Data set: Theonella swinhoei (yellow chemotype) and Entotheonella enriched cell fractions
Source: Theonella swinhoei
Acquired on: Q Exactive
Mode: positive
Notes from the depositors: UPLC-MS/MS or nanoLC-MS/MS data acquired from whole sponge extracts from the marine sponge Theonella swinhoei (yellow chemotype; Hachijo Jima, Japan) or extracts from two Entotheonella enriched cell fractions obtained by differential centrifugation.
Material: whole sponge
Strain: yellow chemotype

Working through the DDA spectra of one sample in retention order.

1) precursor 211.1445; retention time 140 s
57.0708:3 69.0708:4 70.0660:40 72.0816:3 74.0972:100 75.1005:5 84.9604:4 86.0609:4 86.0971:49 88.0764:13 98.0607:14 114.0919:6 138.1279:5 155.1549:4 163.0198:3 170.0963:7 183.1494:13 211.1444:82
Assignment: C11H19N2O2+; most likely C11H18N2O2 as [M+H]+. No structure assigned.
Ranked candidates for C11H18N2O2 [M+H]+: Cyclo(proline-leucine), CC(C)CC1NC(=O)C2CCCN2C1=O, p=17%; other, p=83%
Fragment ions: 70.0660: C4H8N+; 74.0972: C4H12N+; 86.0971: C5H12N+; 88.0764: C4H10NO+; 98.0607: C5H8NO+; 114.0919: C6H12NO+; 138.1279: C9H16N+; 183.1494: C10H19N2O+; 211.1444: C11H19N2O2+ precursor

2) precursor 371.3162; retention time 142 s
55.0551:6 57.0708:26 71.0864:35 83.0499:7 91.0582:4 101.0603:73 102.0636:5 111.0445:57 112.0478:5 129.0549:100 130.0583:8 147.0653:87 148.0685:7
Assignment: C22H42O4, seen as [M+H]+. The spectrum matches Di(2-ethylhexyl) adipate, CCCCC(CC)COC(=O)CCCCC(=O)OCC(CC)CCCC (MSI level 2). Isomers are not excluded.
Fragment ions: 55.0551: C4H7+; 57.0708: C4H9+ from *CCCC; 71.0864: C5H11+; 83.0499: C5H7O+; 101.0603: C5H9O2+; 111.0445: C6H7O2+; 129.0549: C6H9O3+; 147.0653: C6H11O4+

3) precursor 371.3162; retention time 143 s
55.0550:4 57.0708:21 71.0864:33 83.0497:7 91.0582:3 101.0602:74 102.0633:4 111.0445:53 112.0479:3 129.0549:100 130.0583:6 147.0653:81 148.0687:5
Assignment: Neutral formula C22H42O4 ([M+H]+); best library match Di(2-ethylhexyl) adipate, SMILES CCCCC(CC)COC(=O)CCCCC(=O)OCC(CC)CCCC. No standard was run, so an isomer is possible.
Fragment ions: 55.0550: C4H7+; 57.0708: C4H9+ from *CCCC; 71.0864: C5H11+; 83.0497: C5H7O+; 101.0602: C5H9O2+; 111.0445: C6H7O2+; 129.0549: C6H9O3+; 147.0653: C6H11O4+

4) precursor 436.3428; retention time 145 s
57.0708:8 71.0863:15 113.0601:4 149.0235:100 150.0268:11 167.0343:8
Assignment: C26H46NO4+; most likely C26H42O4 as [M+NH4]+. No structure assigned.
Fragment ions: 57.0708: C4H9+; 71.0863: C5H11+; 113.0601: C6H9O2+; 149.0235: C8H5O3+; 167.0343: C8H7O4+

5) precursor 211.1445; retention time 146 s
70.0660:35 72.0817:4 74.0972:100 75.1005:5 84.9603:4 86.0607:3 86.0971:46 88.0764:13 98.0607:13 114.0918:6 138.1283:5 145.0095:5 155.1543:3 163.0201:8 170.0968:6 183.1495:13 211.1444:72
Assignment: C11H19N2O2+; most likely C11H18N2O2 as [M+H]+. No structure assigned. Likely class: Carboxylic acids and derivatives.
Ranked candidates for C11H18N2O2 [M+H]+: Cyclo(proline-leucine), CC(C)CC1NC(=O)C2CCCN2C1=O, p=17%; other, p=83%
Fragment ions: 70.0660: C4H8N+; 74.0972: C4H12N+; 86.0971: C5H12N+; 88.0764: C4H10NO+; 98.0607: C5H8NO+; 114.0918: C6H12NO+; 138.1283: C9H16N+; 183.1495: C10H19N2O+; 211.1444: C11H19N2O2+ precursor

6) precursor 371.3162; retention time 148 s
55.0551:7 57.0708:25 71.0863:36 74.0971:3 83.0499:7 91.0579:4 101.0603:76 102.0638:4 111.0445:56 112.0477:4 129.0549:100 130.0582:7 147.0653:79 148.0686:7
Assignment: Neutral formula C22H42O4 ([M+H]+); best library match Di(2-ethylhexyl) adipate, SMILES C(CC)CC(CC)COC(=O)CCCCC(=O)OCC(CC)CCCC. Stereochemistry is not determined.
Fragment ions: 55.0551: C4H7+; 57.0708: C4H9+ from *CCCC; 71.0863: C5H11+; 83.0499: C5H7O+; 101.0603: C5H9O2+; 111.0445: C6H7O2+; 129.0549: C6H9O3+; 147.0653: C6H11O4+

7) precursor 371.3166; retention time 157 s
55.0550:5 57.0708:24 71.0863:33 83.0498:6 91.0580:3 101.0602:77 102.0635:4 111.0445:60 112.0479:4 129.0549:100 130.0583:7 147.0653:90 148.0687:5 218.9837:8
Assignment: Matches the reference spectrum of Di(2-ethylhexyl) adipate. Formula C22H42O4, ion [M+H]+, structure C(CCC)C(CC)COC(=O)CCCCC(=O)OCC(CC)CCCC.
Fragment ions: 55.0550: C4H7+; 57.0708: C4H9+ from *CCCC; 71.0863: C5H11+; 83.0498: C5H7O+; 101.0602: C5H9O2+; 111.0445: C6H7O2+; 129.0549: C6H9O3+; 147.0653: C6H11O4+

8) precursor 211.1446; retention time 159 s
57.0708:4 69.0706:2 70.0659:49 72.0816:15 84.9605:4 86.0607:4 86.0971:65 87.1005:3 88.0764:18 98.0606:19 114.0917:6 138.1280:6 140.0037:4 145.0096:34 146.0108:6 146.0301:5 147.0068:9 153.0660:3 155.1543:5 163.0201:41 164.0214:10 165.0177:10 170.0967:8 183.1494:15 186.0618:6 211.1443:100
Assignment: Composition C11H19N2O2+; not identified further.
Ranked candidates: Cyclo(proline-leucine), CC(C)CC1NC(=O)C2CCCN2C1=O as [M+H]+, p=10%; Pro-ile, CCC(C)C(NC(=O)C1CCCN1)C(=O)O as [M+H-H2O]+, p=3%; other, p=87%
Fragment ions: 57.0708: C4H9+; 70.0659: C4H8N+; 72.0816: C4H10N+; 86.0607: C4H8NO+; 86.0971: C5H12N+; 88.0764: C4H10NO+; 98.0606: C5H8NO+; 114.0917: C6H12NO+; 138.1280: C9H16N+; 153.0660: C7H9N2O2+; 155.1543: C9H19N2+; 183.1494: C10H19N2O+; 211.1443: C11H19N2O2+ precursor

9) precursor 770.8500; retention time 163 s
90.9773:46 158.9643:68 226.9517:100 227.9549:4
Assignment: No confident match or formula.

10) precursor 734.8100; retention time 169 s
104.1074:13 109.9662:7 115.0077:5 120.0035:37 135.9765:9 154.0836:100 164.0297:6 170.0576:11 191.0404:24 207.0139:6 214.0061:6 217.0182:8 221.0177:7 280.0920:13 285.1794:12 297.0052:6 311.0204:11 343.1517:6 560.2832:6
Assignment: Unknown.

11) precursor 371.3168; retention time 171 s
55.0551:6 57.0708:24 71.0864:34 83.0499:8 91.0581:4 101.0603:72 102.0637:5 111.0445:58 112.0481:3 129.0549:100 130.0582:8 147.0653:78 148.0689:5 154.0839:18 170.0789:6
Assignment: [M+H]+ of Di(2-ethylhexyl) adipate (C22H42O4); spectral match. C(CC)CC(CC)COC(=O)CCCCC(=O)OCC(CC)CCCC.
Fragment ions: 55.0551: C4H7+; 57.0708: C4H9+ from *CCCC; 71.0864: C5H11+; 83.0499: C5H7O+; 101.0603: C5H9O2+; 111.0445: C6H7O2+; 129.0549: C6H9O3+; 147.0653: C6H11O4+

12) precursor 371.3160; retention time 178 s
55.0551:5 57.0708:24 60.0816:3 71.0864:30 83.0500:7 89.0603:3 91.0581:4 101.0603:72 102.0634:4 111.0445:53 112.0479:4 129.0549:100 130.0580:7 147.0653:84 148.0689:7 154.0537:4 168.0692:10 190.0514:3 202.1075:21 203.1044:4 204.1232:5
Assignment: Formula C22H42O4, ion [M+H]+. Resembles Di(2-ethylhexyl) adipate (CCCCC(CC)COC(=O)CCCCC(=O)OCC(CC)CCCC) but not peak for peak; possibly an isomer.
Fragment ions: 55.0551: C4H7+; 57.0708: C4H9+; 71.0864: C5H11+; 83.0500: C5H7O+; 101.0603: C5H9O2+; 111.0445: C6H7O2+; 129.0549: C6H9O3+; 147.0653: C6H11O4+

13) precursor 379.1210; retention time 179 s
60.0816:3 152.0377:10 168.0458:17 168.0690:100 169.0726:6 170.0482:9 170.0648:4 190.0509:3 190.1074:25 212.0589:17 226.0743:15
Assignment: Unassigned.

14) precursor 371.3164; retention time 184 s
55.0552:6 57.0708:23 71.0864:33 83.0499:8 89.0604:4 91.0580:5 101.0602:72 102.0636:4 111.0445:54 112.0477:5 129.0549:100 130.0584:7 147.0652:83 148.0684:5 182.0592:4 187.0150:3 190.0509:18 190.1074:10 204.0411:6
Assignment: C22H42O4, [M+H]+: Di(2-ethylhexyl) adipate or an isomer (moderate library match). CCCCC(CC)COC(=O)CCCCC(=O)OCC(CC)CCCC.
Fragment ions: 55.0552: C4H7+; 57.0708: C4H9+; 71.0864: C5H11+; 83.0499: C5H7O+; 101.0602: C5H9O2+; 111.0445: C6H7O2+; 129.0549: C6H9O3+; 147.0652: C6H11O4+

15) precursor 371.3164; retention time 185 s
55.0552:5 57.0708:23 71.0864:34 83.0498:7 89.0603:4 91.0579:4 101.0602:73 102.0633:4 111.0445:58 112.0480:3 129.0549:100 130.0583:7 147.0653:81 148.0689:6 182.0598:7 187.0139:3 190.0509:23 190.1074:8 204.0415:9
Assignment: C22H42O4, [M+H]+: Di(2-ethylhexyl) adipate or an isomer (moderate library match). C(=O)(CCCCC(=O)OCC(CC)CCCC)OCC(CC)CCCC.
Fragment ions: 55.0552: C4H7+; 57.0708: C4H9+; 71.0864: C5H11+; 83.0498: C5H7O+; 101.0602: C5H9O2+; 111.0445: C6H7O2+; 129.0549: C6H9O3+; 147.0653: C6H11O4+

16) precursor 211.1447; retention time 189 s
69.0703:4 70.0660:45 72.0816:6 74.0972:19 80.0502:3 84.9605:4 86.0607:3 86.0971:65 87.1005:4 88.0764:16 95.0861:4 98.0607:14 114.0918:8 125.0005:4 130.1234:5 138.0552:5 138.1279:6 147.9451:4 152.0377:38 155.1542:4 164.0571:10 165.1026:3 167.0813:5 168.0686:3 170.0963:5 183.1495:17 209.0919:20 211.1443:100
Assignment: C11H19N2O2+; most likely C11H18N2O2 as [M+H]+. No structure assigned.
Ranked candidates for C11H18N2O2 [M+H]+: Cyclo(proline-leucine), CC(C)CC1NC(=O)C2CCCN2C1=O, p=46%; other, p=54%
Fragment ions: 69.0703: C5H9+; 70.0660: C4H8N+; 72.0816: C4H10N+; 74.0972: C4H12N+; 80.0502: C5H6N+; 86.0607: C4H8NO+; 86.0971: C5H12N+; 88.0764: C4H10NO+; 95.0861: C7H11+; 98.0607: C5H8NO+; 114.0918: C6H12NO+; 130.1234: C7H16NO+; 138.0552: C7H8NO2+; 138.1279: C9H16N+; 155.1542: C9H19N2+; 165.1026: C9H13N2O+; 167.0813: C8H11N2O2+; 183.1495: C10H19N2O+; 211.1443: C11H19N2O2+ precursor

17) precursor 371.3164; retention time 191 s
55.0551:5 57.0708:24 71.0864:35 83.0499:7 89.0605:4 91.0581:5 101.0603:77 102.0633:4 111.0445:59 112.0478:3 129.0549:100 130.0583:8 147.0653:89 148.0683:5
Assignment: C22H42O4, seen as [M+H]+. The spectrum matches Di(2-ethylhexyl) adipate, CCCCC(CC)COC(=O)CCCCC(=O)OCC(CC)CCCC (MSI level 2).
Fragment ions: 55.0551: C4H7+; 57.0708: C4H9+ from *CCCC; 71.0864: C5H11+; 83.0499: C5H7O+; 101.0603: C5H9O2+; 111.0445: C6H7O2+; 129.0549: C6H9O3+; 147.0653: C6H11O4+

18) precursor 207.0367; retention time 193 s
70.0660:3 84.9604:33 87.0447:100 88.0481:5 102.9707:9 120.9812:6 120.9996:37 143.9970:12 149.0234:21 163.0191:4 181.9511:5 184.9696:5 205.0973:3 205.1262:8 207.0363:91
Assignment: Not annotated.

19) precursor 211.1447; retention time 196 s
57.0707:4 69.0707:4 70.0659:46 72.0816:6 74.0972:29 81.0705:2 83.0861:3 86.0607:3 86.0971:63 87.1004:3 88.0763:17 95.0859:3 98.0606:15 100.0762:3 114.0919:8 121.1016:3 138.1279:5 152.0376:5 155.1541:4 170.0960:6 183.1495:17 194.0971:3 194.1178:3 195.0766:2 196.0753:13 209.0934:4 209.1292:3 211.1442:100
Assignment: C11H19N2O2+; most likely C11H18N2O2 as [M+H]+. No structure assigned.
Ranked candidates for C11H18N2O2 [M+H]+: Cyclo(proline-leucine), CC(C)CC1NC(=O)C2CCCN2C1=O, p=17%; other, p=83%
Fragment ions: 57.0707: C4H9+; 69.0707: C5H9+; 70.0659: C4H8N+; 72.0816: C4H10N+; 74.0972: C4H12N+; 83.0861: C6H11+; 86.0607: C4H8NO+; 86.0971: C5H12N+; 88.0763: C4H10NO+; 95.0859: C7H11+; 98.0606: C5H8NO+; 100.0762: C5H10NO+; 114.0919: C6H12NO+; 121.1016: C9H13+; 138.1279: C9H16N+; 155.1541: C9H19N2+; 183.1495: C10H19N2O+; 194.1178: C11H16NO2+; 211.1442: C11H19N2O2+ precursor

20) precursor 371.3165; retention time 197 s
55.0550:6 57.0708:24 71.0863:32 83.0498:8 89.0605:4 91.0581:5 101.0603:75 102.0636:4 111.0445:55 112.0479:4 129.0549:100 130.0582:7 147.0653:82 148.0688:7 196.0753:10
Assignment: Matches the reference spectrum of Di(2-ethylhexyl) adipate. Formula C22H42O4, ion [M+H]+, structure CCCCC(CC)COC(=O)CCCCC(=O)OCC(CC)CCCC. Regioisomers cannot be ruled out by MS2.
Fragment ions: 55.0550: C4H7+; 57.0708: C4H9+ from *CCCC; 71.0863: C5H11+; 83.0498: C5H7O+; 101.0603: C5H9O2+; 111.0445: C6H7O2+; 129.0549: C6H9O3+; 147.0653: C6H11O4+

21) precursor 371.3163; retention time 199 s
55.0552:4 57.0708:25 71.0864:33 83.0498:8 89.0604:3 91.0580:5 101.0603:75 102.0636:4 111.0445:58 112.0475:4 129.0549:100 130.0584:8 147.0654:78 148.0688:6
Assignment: Putatively Di(2-ethylhexyl) adipate (C22H42O4, [M+H]+): CCCCC(CC)COC(=O)CCCCC(=O)OCC(CC)CCCC A positional isomer or stereoisomer could give the same spectrum.
Fragment ions: 55.0552: C4H7+; 57.0708: C4H9+ from *CCCC; 71.0864: C5H11+; 83.0498: C5H7O+; 101.0603: C5H9O2+; 111.0445: C6H7O2+; 129.0549: C6H9O3+; 147.0654: C6H11O4+

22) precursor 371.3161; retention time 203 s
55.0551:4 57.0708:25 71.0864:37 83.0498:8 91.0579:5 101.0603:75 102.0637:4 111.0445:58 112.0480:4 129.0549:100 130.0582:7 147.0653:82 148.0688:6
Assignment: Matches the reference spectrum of Di(2-ethylhexyl) adipate. Formula C22H42O4, ion [M+H]+, structure CCCCC(CC)COC(=O)CCCCC(=O)OCC(CC)CCCC. A positional isomer or stereoisomer could give the same spectrum.
Fragment ions: 55.0551: C4H7+; 57.0708: C4H9+ from *CCCC; 71.0864: C5H11+; 83.0498: C5H7O+; 101.0603: C5H9O2+; 111.0445: C6H7O2+; 129.0549: C6H9O3+; 147.0653: C6H11O4+
